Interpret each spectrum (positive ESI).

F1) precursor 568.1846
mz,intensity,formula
50.9404,1,
80.9481,2,
82.9451,2,
119.9911,1,
125.9747,1,
158.9970,2,
164.9200,2,
203.0520,3,C6H12NaO6+
219.0177,2,
226.0013,4,
226.0684,2,C8H13NNaO5+
227.0744,2,C17H9N+•
241.0313,2,C8H10NaO7+
244.0116,3,
244.0801,3,C8H15NNaO6+
268.0097,7,C10H6NO8+
271.9659,2,
288.9917,2,
298.0212,6,C11H8NO9+
347.0966,7,
365.1044,11,C12H22NaO11+
404.8992,2,
406.1339,3,
413.2178,2,
467.1371,2,
492.3776,2,
568.1859,100,precursor
ID: The ion is C20H35NNaO16+. Class: Organooxygen compounds. Observed at 0.3 min.
Possible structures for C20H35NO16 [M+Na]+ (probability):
- beta-Galp-(1->4)-Glcp-(1->3)-GalpNAc, CC(=O)NC1C(O)OC(CO)C(O)C1OC1OC(CO)C(OC2OC(CO)C(O)C(O)C2O)C(O)C1O (0.08)
- CC(=O)NC1C(OC2C(CO)OC(OC3OC(CO)C(O)C(O)C3O)C(O)C2O)OC(CO)C(O)C1O (0.06)
- CC(=O)NC1C(OC2OC(CO)C(OC3OC(CO)C(O)C(O)C3O)C(O)C2O)OC(CO)C(O)C1O (0.04)
- CC(=O)NC1C(OCC2OC(O)C(O)C(O)C2OC2OC(CO)C(O)C(O)C2O)OC(CO)C(O)C1O (0.04)
- alpha-GlcpNAc-(1->3)-[alpha-Glcp-(1->2)]-Galp, CC(=O)NC1C(OC2C(O)C(CO)OC(O)C2OC2OC(CO)C(O)C(O)C2O)OC(CO)C(O)C1O (0.04)
- other (0.74)

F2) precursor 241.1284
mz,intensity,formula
57.0341,73,C3H5O+
58.0374,2,
58.0657,5,
59.0497,4,C3H7O+
73.0289,3,
75.0444,100,C3H7O2+
76.0476,3,
83.0493,4,C5H7O+
84.0448,3,
84.0809,4,
85.0287,4,
87.0442,15,C4H7O2+
89.0598,3,
93.0548,8,C3H9O3+
97.0284,2,
99.0441,3,
101.0598,9,C5H9O2+
109.0284,2,
113.0597,3,
114.0664,40,
119.0704,7,C5H11O3+
126.0663,10,
127.0393,4,
128.1071,3,
129.0549,7,C6H9O3+
131.0704,46,C6H11O3+
132.0741,3,
149.0811,27,C6H13O4+
167.0919,3,
181.0586,14,
182.1167,2,
196.0968,8,
210.0889,2,
223.0710,3,
223.1190,3,
241.1295,15,precursor
ID: C9H21O7+; most likely C9H20O7 as [M+H]+. No structure assigned. Class: Glycerolipids. Observed at 0.4 min.
Possible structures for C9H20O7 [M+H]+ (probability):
- OCC(O)COCC(O)COCC(O)CO (0.12)
- OCC(O)COCC(CO)OCC(O)CO (0.04)
- OCC(O)COCC(O)COC(CO)CO (0.03)
- other (0.81)

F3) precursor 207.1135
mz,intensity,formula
55.0184,22,C3H3O+
55.0547,6,C4H7+
59.0497,6,C3H7O+
72.0447,37,C3H6NO+
72.0811,9,C4H10N+
73.0526,8,
74.0603,8,C3H8NO+
84.9599,17,
86.0604,5,C4H8NO+
86.0966,12,C5H12N+
99.0442,9,C5H7O2+
102.0550,17,C4H8NO2+
106.0652,53,C7H8N+
117.0699,30,C9H9+
119.0855,8,C9H11+
120.0808,15,C8H10N+
125.0599,14,C7H9O2+
128.1070,48,
129.1108,5,
130.0654,11,C9H8N+
132.0658,11,
136.0428,10,
142.1228,35,
143.9970,7,
147.0805,100,C10H11O+
148.0845,12,
153.0541,5,
154.0534,36,
160.1338,9,
162.0914,5,C10H12NO+
171.0655,15,
174.1126,17,
184.9687,6,
188.1281,23,
190.0865,12,C11H12NO2+
207.1128,7,precursor
ID: The ion is C11H15N2O2+. Observed at 0.5 min.

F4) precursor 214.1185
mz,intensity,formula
69.0703,4,C5H9+
70.0657,7,C4H8N+
72.0811,39,C4H10N+
81.0703,6,C6H9+
83.0494,5,C5H7O+
84.9599,6,
87.0555,11,C3H7N2O+
88.0759,6,C4H10NO+
95.0492,13,C6H7O+
95.0856,4,C7H11+
97.0651,6,C6H9O+
99.0443,6,C5H7O2+
99.0681,6,
107.0857,7,C8H11+
109.0649,9,C7H9O+
112.0507,7,C4H6N3O+
116.0707,49,C5H10NO2+
123.0803,4,
125.0599,5,C7H9O2+
125.0963,6,C8H13O+
125.1075,10,C7H13N2+
136.0762,4,C8H10NO+
137.0602,5,C8H9O2+
137.0966,5,
151.0759,6,
153.0547,5,C8H9O3+
153.0914,4,
154.0868,6,C8H12NO2+
155.0704,8,C8H11O3+
168.1133,100,C8H14N3O+
168.1373,4,
169.1178,10,
171.1135,6,C8H15N2O2+
179.1067,5,
185.1036,5,
214.1192,78,precursor
ID: C9H16N3O3+; most likely C9H15N3O3 as [M+H]+. No structure assigned. Class: Carboxylic acids and derivatives. Observed at 0.7 min.

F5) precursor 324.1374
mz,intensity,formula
68.0500,8,C4H6N+
69.0450,11,C3H5N2+
87.0264,10,C4H7S+
91.0543,8,C7H7+
100.0391,7,C4H6NO2+
106.0652,100,C7H8N+
107.0686,7,
114.0373,8,C5H8NS+
116.0705,8,C5H10NO2+
120.0570,8,
128.0529,31,C6H10NS+
130.0683,11,C6H12NS+
131.9745,8,C3H2NO3S+
132.0807,7,C9H10N+
134.0602,13,C8H8NO+
147.0917,35,C9H11N2+
148.0761,10,C9H10NO+
151.0867,28,C8H11N2O+
160.0428,50,C6H10NO2S+
174.0583,58,C7H12NO2S+
175.0866,60,C10H11N2O+
189.0693,45,C7H13N2O2S+
191.0847,19,C7H15N2O2S+
206.0264,26,C10H8NO2S+
208.0063,7,C9H6NO3S+
216.0842,10,C13H14NS+
234.0213,8,
252.0318,12,
261.1052,15,C14H17N2OS+
262.0883,10,C14H16NO2S+
265.1160,38,
266.0100,18,
279.1155,23,C14H19N2O2S+
307.1103,60,C15H19N2O3S+
308.1130,12,
324.1378,92,precursor
ID: The ion is C15H22N3O3S+. Class: Carboxylic acids and derivatives. Observed at 1.2 min.

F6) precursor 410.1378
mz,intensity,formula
87.0264,3,
106.0652,100,C7H8N+
107.0686,6,
114.0373,5,C5H8NS+
116.0708,3,
128.0529,16,C6H10NS+
140.0704,5,C7H10NO2+
146.0629,3,
148.0757,17,C9H10NO+
158.0816,3,
160.0429,68,C6H10NO2S+
161.0462,5,
173.0710,3,
174.0584,35,C7H12NO2S+
175.0615,3,
175.0869,7,C10H11N2O+
176.0705,3,
189.0695,9,
191.0851,10,
201.0662,4,
202.0525,4,
211.1159,3,
213.0665,3,
217.0648,4,
235.0755,4,
259.0734,8,C10H15N2O4S+
260.0583,3,
277.0853,9,C10H17N2O5S+
307.1093,7,C18H15N2O3+
324.1380,7,C15H22N3O3S+
333.0903,17,C16H17N2O4S+
334.0943,3,
392.1288,4,
ID: C18H24N3O6S+; most likely C18H23N3O6S as [M+H]+. No structure assigned. Class: Carboxylic acids and derivatives. Observed at 1.5 min.
Possible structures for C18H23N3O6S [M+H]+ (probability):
- CC(=O)N1C(C(NC(=O)C(N)c2ccccc2)C(=O)O)SC(C)(C)C1C(=O)O (in silico) (0.07)
- CC(=O)NC(C(=O)NC(C(=O)O)C1NC(C(=O)O)C(C)(C)S1)c1ccccc1 (in silico) (0.04)
- other (0.89)

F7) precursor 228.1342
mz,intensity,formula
69.0703,5,C5H9+
81.0701,3,C6H9+
85.0649,8,C5H9O+
86.0966,22,C5H12N+
87.0554,17,C3H7N2O+
93.0699,3,C7H9+
95.0493,3,
95.0855,4,C7H11+
97.0396,4,C4H5N2O+
97.0650,3,
99.0444,3,C5H7O2+
107.0855,4,C8H11+
109.0648,7,C7H9O+
113.0586,6,
114.0664,11,C4H8N3O+
123.0805,6,C8H11O+
125.0596,4,C7H9O2+
126.0663,7,C5H8N3O+
131.0853,3,
137.0597,3,C8H9O2+
139.1229,19,C8H15N2+
141.1389,4,C8H17N2+
147.0806,3,
149.0963,11,
151.0757,7,C9H11O2+
163.9402,4,
165.0911,10,
166.1229,7,
167.0705,5,C9H11O3+
167.1065,4,
182.1289,74,C9H16N3O+
183.1015,11,
183.1325,7,
185.1285,9,C9H17N2O2+
193.0860,6,
228.1346,100,precursor
ID: C10H18N3O3+; most likely C10H17N3O3 as [M+H]+. No structure assigned. Class: Carboxylic acids and derivatives. Observed at 1.5 min.

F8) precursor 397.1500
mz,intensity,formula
106.0652,19,
107.0686,5,
137.0596,3,
140.0683,5,
160.0429,5,
167.0705,100,C9H11O3+
174.0548,3,
185.0811,3,
191.0696,4,
234.0861,6,
235.0937,8,C11H16NaO4+
245.0580,3,
313.1046,5,
345.1345,7,
351.1212,3,
397.1447,41,precursor
ID: C17H26NaO9+; most likely C17H26O9 as [M+Na]+. No structure assigned. Observed at 1.7 min.

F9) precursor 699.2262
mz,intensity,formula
70.0655,5,C4H8N+
106.0653,100,C7H8N+
107.0686,6,
114.0009,7,C4H4NOS+
114.0372,3,
160.0429,35,C6H10NO2S+
164.0530,6,C9H10NS+
174.0552,26,C10H8NO2+
175.0586,3,
191.0818,2,
192.0479,24,C10H10NOS+
211.0715,3,
333.0902,2,
350.1174,28,
351.1199,5,
ID: The ion is C32H39N6O8S2+. Class: Lactams. Observed at 1.7 min.
Possible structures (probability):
- Ampicillin, CC1(C)SC2C(NC(=O)C(N)c3ccccc3)C(=O)N2C1C(=O)O as [2M+H]+ (0.30)
- CC1(C)SC(C(NC(=O)C(N)c2ccccc2)C(=O)NC(C(=O)NC2C(=O)N3C2SC(C)(C)C3C(=O)O)c2ccccc2)NC1C(=O)O as [M+H]+ (0.12)
- other (0.58)

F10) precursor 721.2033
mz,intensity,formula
106.0651,10,C7H8N+
128.0471,6,C7H7NNa+
139.0394,4,C7H7O3+
160.0431,2,
182.0248,61,
196.0371,82,C10H7NNaO2+
197.0402,7,
213.0638,20,C10H10N2NaO2+
214.0479,4,
277.0941,2,
300.1140,2,
311.0835,5,
355.0724,2,
372.0994,100,
373.1022,17,
ID: The ion is C32H38N6NaO8S2+. Class: Lactams. Observed at 1.7 min.

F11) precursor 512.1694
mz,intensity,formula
70.0657,9,C4H8N+
87.0317,19,
89.0599,6,C4H9O2+
96.0445,74,C5H6NO+
97.0286,12,C5H5O2+
106.0652,49,C7H8N+
114.0008,19,C4H4NOS+
114.0374,3,
126.0549,12,C6H8NO2+
136.0394,4,
142.0504,4,
144.0656,37,C6H10NO3+
146.0603,6,C9H8NO+
160.0428,53,C6H10NO2S+
161.0686,33,
164.0530,11,C9H10NS+
165.0664,6,C8H9N2O2+
172.0758,7,C11H10NO+
174.0549,19,C10H8NO2+
184.0760,27,
192.0480,33,C10H10NOS+
214.0864,4,
216.1023,12,C13H14NO2+
232.0974,10,C13H14NO3+
241.1408,12,C8H21N2O6+
250.1077,9,C13H16NO4+
251.1257,9,
295.0751,19,C13H15N2O4S+
350.1179,10,C16H20N3O4S+
416.1284,4,
428.1278,100,C21H22N3O5S+
429.1311,24,
458.1397,15,C22H24N3O6S+
459.1370,3,
476.1492,47,C22H26N3O7S+
477.1503,12,
ID: C22H30N3O9S+; most likely C22H29N3O9S as [M+H]+. No structure assigned. Class: Peptidomimetics. Observed at 1.8 min.
Possible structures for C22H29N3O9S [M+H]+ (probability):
- CC1(C)SC2C(NC(=O)C(NCC(=O)C(O)C(O)C(O)CO)c3ccccc3)C(=O)N2C1C(=O)O (in silico) (0.11)
- CC1(C)SC2C(NC(=O)C(NC(C=O)C(O)C(O)C(O)CO)c3ccccc3)C(=O)N2C1C(=O)O (in silico) (0.06)
- other (0.83)

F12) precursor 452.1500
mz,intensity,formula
60.0449,7,C2H6NO+
70.0656,5,C4H8N+
72.0449,4,C3H6NO+
84.0445,11,C4H6NO+
85.0287,3,
89.0599,2,
91.0542,2,
106.0652,45,C7H8N+
107.0687,5,
114.0009,13,C4H4NOS+
114.0373,5,C5H8NS+
118.0654,4,C8H8N+
120.0656,18,C4H10NO3+
148.0756,7,C9H10NO+
160.0428,41,C6H10NO2S+
164.0531,9,C9H10NS+
165.0665,4,C8H9N2O2+
172.0764,5,C11H10NO+
174.0550,12,C10H8NO2+
176.0710,4,C10H10NO2+
178.0868,5,C10H12NO2+
189.0695,2,
190.0867,5,C11H12NO2+
192.0480,26,C10H10NOS+
208.0969,100,C11H14NO3+
209.0788,13,C9H11N3O3+•
209.1004,12,
265.1416,2,
267.1203,11,
350.1172,5,C16H20N3O4S+
391.1934,8,
434.1371,5,C20H24N3O6S+
452.1492,9,precursor
ID: Level 4: C20H25N3O7S | [M+H]+. Observed at 1.8 min.

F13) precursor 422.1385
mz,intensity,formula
60.0449,3,
70.0656,6,C4H8N+
72.0448,15,C3H6NO+
90.0551,21,C3H8NO2+
91.0543,2,
106.0652,21,C7H8N+
114.0009,12,C4H4NOS+
114.0373,3,
118.0651,5,C8H8N+
123.0440,5,C7H7O2+
132.0808,2,
139.0390,7,C7H7O3+
148.0757,2,
160.0428,25,C6H10NO2S+
160.0755,5,C10H10NO+
164.0531,9,C9H10NS+
165.0552,3,
165.0661,2,
174.0553,10,C10H8NO2+
176.0708,3,
178.0864,100,C10H12NO2+
179.0901,10,
192.0480,20,C10H10NOS+
211.0715,2,
291.0859,4,
404.1274,7,C19H22N3O5S+
422.1374,4,precursor
ID: C19H24N3O6S+; most likely C19H23N3O6S as [M+H]+. No structure assigned. Class: Peptidomimetics. Observed at 1.8 min.
Possible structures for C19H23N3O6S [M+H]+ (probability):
- CC1(C)SC2C(NC(=O)C(NCCC(=O)O)c3ccccc3)C(=O)N2C1C(=O)O (in silico) (0.12)
- CC1(C)SC2C(NC(=O)C(NC(C=O)CO)c3ccccc3)C(=O)N2C1C(=O)O (in silico) (0.03)
- other (0.85)

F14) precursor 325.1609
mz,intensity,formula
70.0655,2,C4H8N+
83.0493,1,
87.0441,1,
95.0854,1,C7H11+
99.0439,1,C5H7O2+
116.0707,8,C5H10NO2+
157.1098,1,
181.0979,2,C9H13N2O2+
183.1135,2,C9H15N2O2+
265.1442,1,
273.0273,1,
306.1697,2,
307.1507,13,C12H23N2O7+
308.1548,3,
325.1620,100,precursor
ID: Ion C12H25N2O8+; neutral C12H24N2O8, RDBE 2; structure open. Observed at 1.8 min.

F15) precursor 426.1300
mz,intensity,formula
60.0449,5,C2H6NO+
70.0655,6,C4H8N+
87.0263,8,C4H7S+
91.0543,6,C7H7+
106.0652,100,C7H8N+
107.0687,5,
107.0857,5,C8H11+
110.0711,5,C5H8N3+
114.0373,11,C5H8NS+
118.0651,9,C8H8N+
146.0604,16,C9H8NO+
148.0756,14,C9H10NO+
149.0793,5,
160.0429,71,C6H10NO2S+
161.0465,4,
171.0402,16,C6H7N2O4+
173.0713,9,C10H9N2O+
187.0537,9,
192.0476,4,C10H10NOS+
200.0378,7,C8H10NO3S+
201.0658,14,C11H9N2O2+
222.0765,26,C11H12NO4+
250.0711,37,C12H12NO5+
251.0744,5,
251.1795,11,
259.0695,8,
267.0973,36,C12H15N2O5+
268.0998,6,
269.1892,5,
277.0825,4,C13H13N2O5+
291.0642,7,C10H15N2O6S+
305.0945,6,C15H17N2O3S+
333.0898,22,C16H17N2O4S+
334.0940,6,
372.1995,4,
409.1060,7,C18H21N2O7S+
ID: C18H24N3O7S+; most likely C18H23N3O7S as [M+H]+. No structure assigned. Class: Carboxylic acids and derivatives. Observed at 1.9 min.
Possible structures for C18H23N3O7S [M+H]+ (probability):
- CC1(C)SC(C(NC(=O)C(N)c2ccccc2)C(=O)OCC(=O)O)NC1C(=O)O (in silico) (0.22)
- other (0.78)

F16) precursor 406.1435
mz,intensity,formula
70.0655,4,C4H8N+
72.0448,3,
74.0604,18,C3H8NO+
91.0544,2,
106.0652,18,C7H8N+
114.0010,8,C4H4NOS+
118.0652,3,C8H8N+
160.0429,12,C6H10NO2S+
162.0915,100,C10H12NO+
163.0850,19,
163.0978,3,
164.0530,5,C9H10NS+
174.0552,3,C10H8NO2+
176.0704,2,
189.0695,3,
191.0818,3,
192.0478,11,C10H10NOS+
406.1429,6,precursor
ID: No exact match. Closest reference: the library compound, CC(CO)NC(C(=O)NC1C(=O)N2C1SC(C)(C)C2C(=O)O)c1ccccc1 ([M+H]+ 408.1588), shifted by -2.0157 (-H2). Ion C19H24N3O5S+, neutral C19H23N3O5S. Reads as two fewer hydrogens (one more ring or double bond). The link is tentative. Observed at 1.9 min.

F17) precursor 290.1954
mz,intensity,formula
71.0495,14,C4H7O+
72.0811,77,C4H10N+
81.0701,16,C6H9+
83.0857,15,C6H11+
85.0398,22,
85.0649,14,C5H9O+
93.0700,16,C7H9+
95.0856,31,C7H11+
97.0649,19,C6H9O+
99.0442,19,C5H7O2+
107.0857,14,C8H11+
109.0648,15,C7H9O+
109.1012,27,C8H13+
111.0805,21,C7H11O+
113.0963,16,C7H13O+
114.0914,52,C6H12NO+
118.0863,69,C5H12NO2+
121.0650,21,C8H9O+
123.0805,28,C8H11O+
125.0963,20,C8H13O+
127.0755,19,C7H11O2+
127.1118,20,C8H15O+
130.0863,17,C6H12NO2+
133.1012,19,C10H13+
151.1120,22,C10H15O+
160.0970,31,C7H14NO3+
169.0861,15,
191.1433,16,C13H19O+
209.1537,100,C13H21O2+
210.1579,14,
217.1224,24,
227.1644,42,C13H23O3+
235.1307,16,
244.1909,38,C13H26NO3+
254.1749,22,C14H24NO3+
290.1981,34,precursor
ID: C14H28NO5+; most likely C14H27NO5 as [M+H]+. No structure assigned. Observed at 2.1 min.

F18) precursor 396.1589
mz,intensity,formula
87.0265,14,C4H7S+
106.0652,100,C7H8N+
107.0686,7,
107.0855,5,C8H11+
114.0372,10,C5H8NS+
115.0215,5,C5H7OS+
118.0650,9,C8H8N+
125.0958,6,C8H13O+
141.0659,16,C6H9N2O2+
146.0603,10,C9H8NO+
160.0429,64,C6H10NO2S+
173.0711,15,C10H9N2O+
187.0534,11,
192.1020,70,C11H14NO2+
193.1052,10,
200.0379,9,C8H10NO3S+
201.0658,28,C11H9N2O2+
213.0659,7,C12H9N2O2+
219.0779,9,C11H11N2O3+
220.0971,37,C12H14NO3+
230.0817,8,
237.1241,35,C12H17N2O3+
238.1264,5,
246.0800,6,C10H16NO4S+
247.1080,17,C13H15N2O3+
259.0705,14,C13H11N2O4+
261.0902,10,C10H17N2O4S+
263.1055,8,C10H19N2O4S+
287.0846,5,C15H15N2O2S+
299.1380,10,C17H19N2O3+
305.0944,6,C15H17N2O3S+
333.0905,54,C16H17N2O4S+
333.1271,8,C17H21N2O3S+
334.0894,8,
379.1335,17,C18H23N2O5S+
396.1592,12,precursor
ID: C18H26N3O5S+; most likely C18H25N3O5S as [M+H]+. No structure assigned. Class: Carboxylic acids and derivatives. Observed at 2.2 min.
Possible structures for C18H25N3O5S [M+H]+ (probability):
- CCOC(=O)C(NC(=O)C(N)c1ccccc1)C1NC(C(=O)O)C(C)(C)S1 (in silico) (0.22)
- other (0.78)

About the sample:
Species: Homo sapiens
Acquired on: Q Exactive
Method: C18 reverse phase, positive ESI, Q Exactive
Extract: ethanol-water (9:1)
Material: feces
